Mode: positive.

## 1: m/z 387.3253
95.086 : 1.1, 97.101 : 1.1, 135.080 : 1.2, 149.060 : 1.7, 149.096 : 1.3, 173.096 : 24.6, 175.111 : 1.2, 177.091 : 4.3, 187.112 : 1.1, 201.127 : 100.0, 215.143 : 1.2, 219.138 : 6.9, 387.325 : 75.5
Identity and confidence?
Best ion formula, uncertain: C26H43O2+. Confidence 0.64. Elutes at 2442 s.
Annotated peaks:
173.096 C12H13O+
177.091 C11H13O2+
201.127 C14H17O+
219.138 C14H19O2+
387.325 precursor

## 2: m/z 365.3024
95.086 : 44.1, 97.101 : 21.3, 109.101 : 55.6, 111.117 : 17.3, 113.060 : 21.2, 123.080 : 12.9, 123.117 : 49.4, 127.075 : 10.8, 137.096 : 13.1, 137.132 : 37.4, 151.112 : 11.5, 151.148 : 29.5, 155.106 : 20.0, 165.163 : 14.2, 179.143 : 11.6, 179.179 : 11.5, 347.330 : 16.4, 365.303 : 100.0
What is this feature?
Level 4: C23H41O3+. Elutes at 2452 s.
Annotated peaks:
95.086 C7H11+
97.101 C7H13+
109.101 C8H13+
111.117 C8H15+
113.060 C6H9O2+
123.080 C8H11O+
123.117 C9H15+
127.075 C7H11O2+
137.096 C9H13O+
137.132 C10H17+
151.112 C10H15O+
151.148 C11H19+
155.106 C9H15O2+
165.163 C12H21+
179.143 C12H19O+
179.179 C13H23+
365.303 precursor

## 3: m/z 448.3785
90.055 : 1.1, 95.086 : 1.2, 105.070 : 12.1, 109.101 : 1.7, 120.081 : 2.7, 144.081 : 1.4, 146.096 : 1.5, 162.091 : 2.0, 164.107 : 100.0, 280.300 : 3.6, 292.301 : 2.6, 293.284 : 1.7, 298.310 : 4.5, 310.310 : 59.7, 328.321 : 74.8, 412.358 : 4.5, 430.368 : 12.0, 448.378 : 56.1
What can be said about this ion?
Level 4: C28H49NO3 | [M+H]+. Elutes at 2447 s.
Annotated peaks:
105.070 C8H9+
164.107 C10H14NO+
298.310 C19H40NO+
310.310 C20H40NO+
328.321 C20H42NO2+
412.358 C28H46NO+ (2 H2O lost)
430.368 C28H48NO2+ (H2O lost)
448.378 precursor

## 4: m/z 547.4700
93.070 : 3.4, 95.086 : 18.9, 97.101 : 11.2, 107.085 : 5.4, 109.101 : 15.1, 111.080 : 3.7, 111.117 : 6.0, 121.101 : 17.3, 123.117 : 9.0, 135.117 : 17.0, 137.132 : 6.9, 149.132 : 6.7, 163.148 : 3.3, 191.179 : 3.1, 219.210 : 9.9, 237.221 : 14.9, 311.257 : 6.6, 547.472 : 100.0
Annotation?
C35H63O4+; most likely C35H64O5 as [M+H-H2O]+. No structure assigned. Likely class: Glycerolipids. Confidence 0.92. Elutes at 2508 s.
Annotated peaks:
93.070 C7H9+
95.086 C7H11+
97.101 C7H13+
107.085 C8H11+
109.101 C8H13+
111.080 C7H11O+
111.117 C8H15+
121.101 C9H13+
123.117 C9H15+
135.117 C10H15+
137.132 C10H17+
149.132 C11H17+
163.148 C12H19+
191.179 C14H23+
219.210 C16H27+
237.221 C16H29O+
311.257 C19H35O3+
547.472 precursor

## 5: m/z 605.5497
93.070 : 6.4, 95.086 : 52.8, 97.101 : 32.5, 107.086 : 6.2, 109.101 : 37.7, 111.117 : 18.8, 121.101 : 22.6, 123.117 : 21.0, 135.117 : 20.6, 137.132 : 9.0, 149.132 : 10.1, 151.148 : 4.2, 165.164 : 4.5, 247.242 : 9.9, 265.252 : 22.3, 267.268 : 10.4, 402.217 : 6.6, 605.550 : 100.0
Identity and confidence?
Ion formula C39H73O4+; adduct and structure open. Likely class: Glycerolipids. Confidence 1.00. Elutes at 2499 s.
Annotated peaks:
93.070 C7H9+
95.086 C7H11+
97.101 C7H13+
107.086 C8H11+
109.101 C8H13+
111.117 C8H15+
121.101 C9H13+
123.117 C9H15+
135.117 C10H15+
137.132 C10H17+
149.132 C11H17+
151.148 C11H19+
165.164 C12H21+
247.242 C18H31+
265.252 C18H33O+
267.268 C18H35O+
605.550 precursor

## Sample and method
Organism or sample type: Homo sapiens
MS platform: LTQ Orbitrap Velos
This injection: extract: MPLEx chloroform/methanol, lipid phase; material: primary human airway epithelial cells; time: 12 h; treatment: icMERS-CoV infection; method: lipidomics, positive mode, LC-MS/MS, LTQ Orbitrap Velos
Study: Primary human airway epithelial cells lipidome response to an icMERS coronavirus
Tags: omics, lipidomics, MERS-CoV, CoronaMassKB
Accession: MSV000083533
